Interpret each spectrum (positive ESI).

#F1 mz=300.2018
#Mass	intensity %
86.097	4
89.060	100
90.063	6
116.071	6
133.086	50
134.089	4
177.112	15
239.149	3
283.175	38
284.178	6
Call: [M+NH4]+ of C12H26O7: Hexaethylene glycol, OCCOCCOCCOCCOCCOCCO. Class: Organooxygen compounds. Confidence 0.93. Observed at 1.8 min.
Assigned peaks: 89.060 C4H9O2+ from *CCOCCO | 133.086 C6H13O3+ from *CCOCCOCCO | 283.175 C12H27O7+ (loss of NH3)
Chance of each structure for C12H26O7 [M+NH4]+: 93% Hexaethylene glycol, OCCOCCOCCOCCOCCOCCO | 7% not listed

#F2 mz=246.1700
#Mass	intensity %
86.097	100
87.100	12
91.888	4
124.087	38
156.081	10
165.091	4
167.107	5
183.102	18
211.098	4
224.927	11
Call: The ion is C12H24NO4+. Class: Carboxylic acids and derivatives. Confidence 0.99. Observed at 1.9 min.
Assigned peaks: 86.097 C5H12N+ (loss of C7H12O4) | 165.091 C10H13O2+ (loss of C2H11NO2) | 167.107 C10H15O2+ (loss of C2H9NO2) | 183.102 C10H15O3+ (loss of C2H9NO)

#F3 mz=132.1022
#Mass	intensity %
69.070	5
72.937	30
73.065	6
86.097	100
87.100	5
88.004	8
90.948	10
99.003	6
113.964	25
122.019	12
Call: Ion C6H14NO2+, likely [M+H]+ of C6H13NO2; structure open. Class: Carboxylic acids and derivatives. Confidence 0.97. Observed at 1.9 min.
Assigned peaks: 69.070 C5H9+ (loss of CH5NO2) | 73.065 C4H9O+ (loss of C2H5NO) | 86.097 C5H12N+ (loss of CH2O2)
Chance of each structure for C6H13NO2 [M+H]+: 22% Leucine, CC(C)CC(N)C(=O)O | 12% Isoleucine, CCC(C)C(N)C(=O)O | 5% Norleucine, CCCCC(N)C(=O)O | 61% not listed

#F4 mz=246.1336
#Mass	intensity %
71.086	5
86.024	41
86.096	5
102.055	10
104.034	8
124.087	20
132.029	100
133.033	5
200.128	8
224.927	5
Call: Ion C11H20NO5+, likely [M+H]+ of C11H19NO5; structure open. Class: Carboxylic acids and derivatives. Confidence 0.99. Observed at 1.9 min.
Assigned peaks: 71.086 C5H11+ (loss of C6H9NO5) | 86.024 C3H4NO2+ (loss of C8H16O3) | 86.096 C5H12N+ (loss of C6H8O5) | 102.055 C4H8NO2+ (loss of C7H12O3) | 104.034 C3H6NO3+ (loss of C8H14O2) | 132.029 C4H6NO4+ (loss of C7H14O) | 200.128 C10H18NO3+ (loss of CH2O2)
Chance of each structure for C11H19NO5 [M+H]+: 21% CCCCCC(=O)CC(NCC(=O)O)C(=O)O (in silico) | 79% not listed

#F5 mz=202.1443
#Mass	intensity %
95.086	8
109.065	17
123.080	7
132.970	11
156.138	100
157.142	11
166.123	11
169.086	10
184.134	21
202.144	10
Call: The ion is C10H20NO3+. Confidence 0.98. Observed at 2.0 min.
Assigned peaks: 95.086 C7H11+ (loss of C3H9NO3) | 109.065 C7H9O+ (loss of C3H11NO2) | 123.080 C8H11O+ (loss of C2H9NO2) | 156.138 C9H18NO+ (loss of CH2O2) | 166.123 C10H16NO+ (loss of 2 H2O) | 184.134 C10H18NO2+ (loss of H2O) | 202.144 precursor

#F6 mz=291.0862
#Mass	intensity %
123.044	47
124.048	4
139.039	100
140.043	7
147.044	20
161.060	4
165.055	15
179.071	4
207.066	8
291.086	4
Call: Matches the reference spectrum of epicatechin. Formula C15H14O6, ion [M+H]+, structure Oc1cc(O)c2c(c1)OC(c1ccc(O)c(O)c1)C(O)C2. The isomer 3`,4,4`,5,7-Pentahydroxyflavan (Oc1cc(O)c2c(c1)OC(c1ccc(O)c(O)c1)CC2O) fits about as well. Class: Phenylpropanoids and polyketides / Flavonoids. Observed at 2.0 min.
Assigned peaks: 123.044 C7H7O2+ (loss of C8H8O4) | 139.039 C7H7O3+ (loss of C8H8O3) | 147.044 C9H7O2+ (loss of C6H8O4) | 161.060 C10H9O2+ (loss of C5H6O4) | 165.055 C9H9O3+ (loss of C6H6O3) | 179.071 C10H11O3+ (loss of C5H4O3) | 207.066 C11H11O4+ (loss of C4H4O2) | 291.086 precursor

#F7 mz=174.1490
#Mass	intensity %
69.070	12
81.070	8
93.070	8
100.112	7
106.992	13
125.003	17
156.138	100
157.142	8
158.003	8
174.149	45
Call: Ion C9H20NO2+, likely [M+H]+ of C9H19NO2; structure open. Confidence 0.89. Observed at 2.0 min.
Assigned peaks: 69.070 C5H9+ (loss of C4H11NO2) | 81.070 C6H9+ (loss of C3H11NO2) | 93.070 C7H9+ (loss of C2H11NO2) | 100.112 C6H14N+ (loss of C3H6O2) | 156.138 C9H18NO+ (loss of H2O) | 174.149 precursor
Chance of each structure for C9H19NO2 [M+H]+: 18% 9-aminononanoic acid, NCCCCCCCCC(=O)O | 82% not listed

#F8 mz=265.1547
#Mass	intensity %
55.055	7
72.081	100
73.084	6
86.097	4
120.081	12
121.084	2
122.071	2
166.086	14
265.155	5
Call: C14H20N2O3, seen as [M+H]+. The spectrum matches Valylphenylalanine, NC(C(=O)NC(Cc1ccccc1)C(=O)O)C(C)C (MSI level 2). Compound class: Carboxylic acids and derivatives. Observed at 2.0 min.
Assigned peaks: 55.055 C4H7+ | 72.081 C4H10N+ valine immonium | 86.097 C5H12N+ (loss of C9H9NO3) | 120.081 C8H10N+ phenylalanine immonium | 166.086 C9H12NO2+ from *NC(Cc1ccccc1)C(=O)O | 265.155 precursor

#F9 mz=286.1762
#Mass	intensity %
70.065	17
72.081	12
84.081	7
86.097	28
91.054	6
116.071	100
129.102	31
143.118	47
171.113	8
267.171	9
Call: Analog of Leucylproline (CC(C)CC(N)C(=O)N1CCCC1C(=O)O); mass difference +57.0215, +C2H3NO. 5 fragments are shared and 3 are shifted. Likely C13H23N3O4, observed as [M+H]+. Treat the relationship as a lead only. Observed at 2.0 min.
Assigned peaks: 70.065 C4H8N+ | 72.081 C4H10N+ | 84.081 C5H10N+ | 86.097 C5H12N+ | 116.071 C5H10NO2+ (loss of C8H14N2O2) | 129.102 C6H13N2O+ (loss of C7H11NO3) | 143.118 C7H15N2O+ (loss of C6H9NO3)

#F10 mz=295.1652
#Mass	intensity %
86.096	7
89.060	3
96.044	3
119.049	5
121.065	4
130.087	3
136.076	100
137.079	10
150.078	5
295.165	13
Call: [M+H]+, C15H22N2O4, CC(C)CC(NC(=O)C(N)Cc1ccc(O)cc1)C(=O)O, H-Tyr-Leu-OH [level 2] The isomer H-Tyr-Ile-OH (CCC(C)C(NC(=O)C(N)Cc1ccc(O)cc1)C(=O)O) fits about as well. (Organic acids and derivatives > Carboxylic acids and derivatives). Observed at 2.0 min.
Assigned peaks: 86.096 C5H12N+ | 119.049 C8H7O+ (loss of C7H16N2O3) | 121.065 C8H9O+ (loss of C7H14N2O3) | 130.087 C6H12NO2+ (loss of C9H11NO2) | 136.076 C8H10NO+ (loss of C7H13NO3) | 295.165 precursor

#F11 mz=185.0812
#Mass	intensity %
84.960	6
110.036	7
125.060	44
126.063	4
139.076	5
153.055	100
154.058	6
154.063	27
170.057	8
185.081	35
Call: The ion is C9H13O4+. Confidence 1.00. Observed at 2.0 min.
Assigned peaks: 125.060 C7H9O2+ (loss of C2H4O2) | 139.076 C8H11O2+ (loss of CH2O2) | 153.055 C8H9O3+ (loss of CH4O) | 154.063 C8H10O3+• | 185.081 precursor

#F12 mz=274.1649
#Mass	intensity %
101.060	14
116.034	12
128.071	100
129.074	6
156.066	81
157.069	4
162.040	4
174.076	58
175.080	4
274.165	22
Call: Ion C13H24NO5+, likely [M+H]+ of C13H23NO5; structure open. Confidence 0.84. Observed at 2.1 min.
Assigned peaks: 101.060 C5H9O2+ (loss of C8H15NO3) | 116.034 C4H6NO3+ (loss of C9H18O2) | 128.071 C6H10NO2+ (loss of C7H14O3) | 156.066 C7H10NO3+ (loss of C6H14O2) | 162.040 C5H8NO5+ (loss of C8H16) | 174.076 C7H12NO4+ (loss of C6H12O) | 274.165 precursor

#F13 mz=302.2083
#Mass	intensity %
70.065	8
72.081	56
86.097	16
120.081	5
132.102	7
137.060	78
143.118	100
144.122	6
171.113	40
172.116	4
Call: Ion C14H28N3O4+, likely [M+H]+ of C14H27N3O4; structure open. Confidence 0.92. Observed at 2.1 min.
Assigned peaks: 70.065 C4H8N+ | 72.081 C4H10N+ | 86.097 C5H12N+ | 120.081 C8H10N+ (loss of C6H18N2O4) | 132.102 C6H14NO2+ (loss of C8H14N2O2) | 137.060 C8H9O2+ (loss of C6H19N3O2) | 143.118 C7H15N2O+ (loss of C7H13NO3) | 171.113 C8H15N2O2+ (loss of C6H13NO2)
Chance of each structure for C14H27N3O4 [M+H]+: 19% Ala-Val-Leu, CC(C)CC(NC(=O)C(NC(=O)C(C)N)C(C)C)C(=O)O | 9% Ala-Val-Ile, CCC(C)C(NC(=O)C(NC(=O)C(C)N)C(C)C)C(=O)O | 72% not listed

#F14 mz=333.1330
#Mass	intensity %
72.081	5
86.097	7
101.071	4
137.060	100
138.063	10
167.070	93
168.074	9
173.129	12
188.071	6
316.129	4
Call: The ion is C18H21O6+. Confidence 1.00. Observed at 2.1 min.
Assigned peaks: 137.060 C8H9O2+ (loss of C10H12O4) | 167.070 C9H11O3+ (loss of C9H10O3)

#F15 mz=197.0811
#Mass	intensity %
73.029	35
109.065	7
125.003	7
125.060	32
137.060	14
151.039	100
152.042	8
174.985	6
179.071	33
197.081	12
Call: Ion C10H13O4+, likely [M+H]+ of C10H12O4; structure open. Class: Organooxygen compounds. Confidence 0.98. Observed at 2.2 min.
Assigned peaks: 73.029 C3H5O2+ (loss of C7H8O2) | 109.065 C7H9O+ (loss of C3H4O3) | 125.060 C7H9O2+ (loss of C3H4O2) | 137.060 C8H9O2+ (loss of C2H4O2) | 151.039 C8H7O3+ (loss of C2H6O) | 179.071 C10H11O3+ (loss of H2O) | 197.081 precursor
Chance of each structure for C10H12O4 [M+H]+: 12% beta-Hydroxypropiovanillone, COc1cc(C(=O)CCO)ccc1O | 88% not listed

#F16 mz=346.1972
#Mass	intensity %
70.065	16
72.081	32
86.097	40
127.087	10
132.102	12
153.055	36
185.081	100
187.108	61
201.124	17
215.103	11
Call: Ion C15H28N3O6+, likely [M+H]+ of C15H27N3O6; structure open. Confidence 0.95. Observed at 2.2 min.
Assigned peaks: 70.065 C4H8N+ | 72.081 C4H10N+ | 86.097 C5H12N+ | 127.087 C6H11N2O+ | 132.102 C6H14NO2+ | 153.055 C8H9O3+ (loss of C7H19N3O3) | 185.081 C9H13O4+ (loss of C6H15N3O2) | 187.108 C8H15N2O3+ (loss of C7H13NO3) | 201.124 C9H17N2O3+ (loss of C6H11NO3) | 215.103 C9H15N2O4+ (loss of C6H13NO2)

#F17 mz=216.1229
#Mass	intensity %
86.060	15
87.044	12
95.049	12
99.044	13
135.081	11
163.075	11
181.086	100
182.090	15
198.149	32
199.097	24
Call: Ion C10H18NO4+, likely [M+NH4]+ of C10H14O4; structure open. Confidence 0.98. Observed at 2.2 min.
Assigned peaks: 87.044 C4H7O2+ (loss of C6H11NO2) | 95.049 C6H7O+ (loss of C4H11NO3) | 99.044 C5H7O2+ (loss of C5H11NO2) | 135.081 C9H11O+ (loss of CH7NO3) | 163.075 C10H11O2+ (loss of 2 H2O + NH3) | 181.086 C10H13O3+ (loss of H2O + NH3) | 199.097 C10H15O4+ (loss of NH3)
Chance of each structure for C10H14O4 [M+NH4]+: 15% 1-(2-methyl-5-oxooxolan-2-yl)pentane-1,4-dione, CC(=O)CCC(=O)C1(C)CCC(=O)O1 | 3% 5-methyl-5-[(5-oxooxolan-2-yl)methyl]oxolan-2-one, CC1(CC2CCC(=O)O2)CCC(=O)O1 | 82% not listed

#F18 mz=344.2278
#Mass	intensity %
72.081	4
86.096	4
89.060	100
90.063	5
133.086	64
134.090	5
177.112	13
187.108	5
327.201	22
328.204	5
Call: [M+NH4]+ of C14H30O8: heptaethylene glycol, OCCOCCOCCOCCOCCOCCOCCO. Class: Organooxygen compounds. Confidence 0.96. Observed at 2.2 min.
Assigned peaks: 89.060 C4H9O2+ from *CCOCCO | 133.086 C6H13O3+ from *CCOCCOCCO | 177.112 C8H17O4+ from *CCOCCOCCOCCO | 327.201 C14H31O8+ (loss of NH3)
Chance of each structure for C14H30O8 [M+NH4]+: 96% heptaethylene glycol, OCCOCCOCCOCCOCCOCCOCCO | 4% not listed

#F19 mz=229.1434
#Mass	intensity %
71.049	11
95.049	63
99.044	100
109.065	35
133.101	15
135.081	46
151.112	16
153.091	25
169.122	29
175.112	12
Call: Ion C12H21O4+, likely [M+H]+ of C12H20O4; structure open. Confidence 0.95. Observed at 2.2 min.
Assigned peaks: 71.049 C4H7O+ (loss of C8H14O3) | 95.049 C6H7O+ (loss of C6H14O3) | 99.044 C5H7O2+ (loss of C7H14O2) | 109.065 C7H9O+ (loss of C5H12O3) | 133.101 C10H13+ (loss of C2H8O4) | 135.081 C9H11O+ (loss of C3H10O3) | 151.112 C10H15O+ (loss of C2H6O3) | 153.091 C9H13O2+ (loss of C3H8O2) | 169.122 C10H17O2+ (loss of C2H4O2) | 175.112 C12H15O+ (loss of 3 H2O)

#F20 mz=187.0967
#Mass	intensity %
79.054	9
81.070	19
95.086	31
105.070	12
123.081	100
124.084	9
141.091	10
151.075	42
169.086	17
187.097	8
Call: The ion is C9H15O4+. Confidence 1.00. Observed at 2.2 min.
Assigned peaks: 79.054 C6H7+ (loss of C3H8O4) | 81.070 C6H9+ (loss of C3H6O4) | 95.086 C7H11+ (loss of C2H4O4) | 105.070 C8H9+ (loss of CH6O4) | 123.081 C8H11O+ (loss of CH2O2 + H2O) | 141.091 C8H13O2+ (loss of CH2O2) | 151.075 C9H11O2+ (loss of 2 H2O) | 169.086 C9H13O3+ (loss of H2O) | 187.097 precursor

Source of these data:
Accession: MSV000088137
